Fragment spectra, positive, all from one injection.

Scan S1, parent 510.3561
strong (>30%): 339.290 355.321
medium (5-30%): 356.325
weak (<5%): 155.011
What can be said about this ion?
Ion formula C25H53NO7P+; adduct and structure open. (p = 0.91). Retention time: 7.9 min.

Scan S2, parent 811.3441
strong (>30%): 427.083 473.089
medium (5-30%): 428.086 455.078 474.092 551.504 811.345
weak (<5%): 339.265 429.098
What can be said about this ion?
Unassigned. Retention time: 7.9 min.

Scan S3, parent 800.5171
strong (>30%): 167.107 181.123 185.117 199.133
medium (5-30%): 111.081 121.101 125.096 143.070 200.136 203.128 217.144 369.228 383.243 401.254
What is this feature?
C42H74NO13+; most likely C42H70O13 as [M+NH4]+. No structure assigned. Likely class: Carboxylic acids and derivatives. (p = 0.95). Retention time: 8.0 min.
Structure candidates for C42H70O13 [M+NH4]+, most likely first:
  CCC(O)CC1CCC(C(C)C(=O)OC(C)CC2CCC(C(C)C(=O)OC(CC)CC3CCC(C(C)C(=O)OC(C)CC4CCC(C(C)C(=O)O)O4)O3)O2)O1: 0.15
  CCC(O)CC1CCC(C(C)C(=O)OC(CC)CC2CCC(C(C)C(=O)OC(C)CC3CCC(C(C)C(=O)OC(C)CC4CCC(C(C)C(=O)O)O4)O3)O2)O1: 0.10
  something else: 0.75

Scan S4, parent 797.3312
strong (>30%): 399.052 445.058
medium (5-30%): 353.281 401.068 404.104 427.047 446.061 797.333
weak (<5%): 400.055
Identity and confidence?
No annotation. Retention time: 8.1 min.

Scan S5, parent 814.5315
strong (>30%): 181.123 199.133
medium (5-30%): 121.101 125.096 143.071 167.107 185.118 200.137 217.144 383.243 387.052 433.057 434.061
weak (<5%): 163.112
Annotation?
Ion formula C43H76NO13+; adduct and structure open. Likely class: Carboxylic acids and derivatives. (p = 0.99). Retention time: 8.2 min.

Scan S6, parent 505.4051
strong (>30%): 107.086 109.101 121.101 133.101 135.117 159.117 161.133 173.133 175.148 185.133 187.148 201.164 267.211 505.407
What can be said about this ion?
Ion formula C35H53O2+; adduct and structure open. This ion alone may not settle the call. (p = 0.95). Retention time: 8.2 min.

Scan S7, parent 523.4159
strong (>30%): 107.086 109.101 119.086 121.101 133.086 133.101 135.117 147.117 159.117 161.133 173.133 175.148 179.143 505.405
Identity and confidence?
Ion formula C35H55O3+; adduct and structure open. (p = 0.98). Retention time: 8.2 min.

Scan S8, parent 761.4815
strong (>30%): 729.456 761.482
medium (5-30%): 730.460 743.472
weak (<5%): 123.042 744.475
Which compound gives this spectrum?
C41H70NaO11+; most likely C41H70O11 as [M+Na]+. No structure assigned. (p = 0.97). Retention time: 8.3 min.
Structure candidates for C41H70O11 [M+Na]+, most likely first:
  COC1CC(CC2CCC(C)C(C(C)C(=O)O)O2)OC2(OC(C)(C3CCC(C)(C4OC(C5OC(CO)(OC)C(C)CC5C)CC4C)O3)CC2C)C1C: 0.06
  COC1CC(CC(O)CCC(C)C=C(C)C(=O)O)OC2(OC(C)(C3CCC(C)(C4OC(C5OC(OC)(OC)C(C)CC5C)CC4C)O3)CC2C)C1C: 0.04
  COC(=O)C(C)C1OC(CC2CC(OC)C(C)C3(O2)OC(C)(C2CCC(C)(C4OC(C5OC(O)(CO)C(C)CC5C)CC4C)O2)CC3C)CCC1C (in silico): 0.03
  something else: 0.87

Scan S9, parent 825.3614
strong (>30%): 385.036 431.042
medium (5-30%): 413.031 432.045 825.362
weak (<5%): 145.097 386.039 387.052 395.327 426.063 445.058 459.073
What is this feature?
Not annotated. Retention time: 8.3 min.

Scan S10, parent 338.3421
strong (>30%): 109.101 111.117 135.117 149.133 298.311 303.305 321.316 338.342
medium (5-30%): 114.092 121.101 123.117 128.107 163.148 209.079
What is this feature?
Ion formula C22H44NO+; adduct and structure open. (p = 1.00). Retention time: 8.5 min.

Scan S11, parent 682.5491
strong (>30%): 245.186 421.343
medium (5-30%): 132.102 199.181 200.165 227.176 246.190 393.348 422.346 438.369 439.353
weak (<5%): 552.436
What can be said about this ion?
C37H72N5O6+; most likely C37H68N4O6 as [M+NH4]+. No structure assigned. (p = 0.90). Retention time: 8.6 min.

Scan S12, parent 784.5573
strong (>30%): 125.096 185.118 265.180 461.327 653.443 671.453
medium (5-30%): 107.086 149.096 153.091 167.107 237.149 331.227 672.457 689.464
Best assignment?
C43H78NO11+; most likely C43H74O11 as [M+NH4]+. No structure assigned. (p = 0.92). Retention time: 8.7 min.

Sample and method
Acquired on: Q Exactive
Method: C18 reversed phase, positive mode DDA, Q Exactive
Run type: pooled QC
Title: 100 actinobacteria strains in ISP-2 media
Tags: Streptomyces, Natural Products, Actinobacteria
Accession: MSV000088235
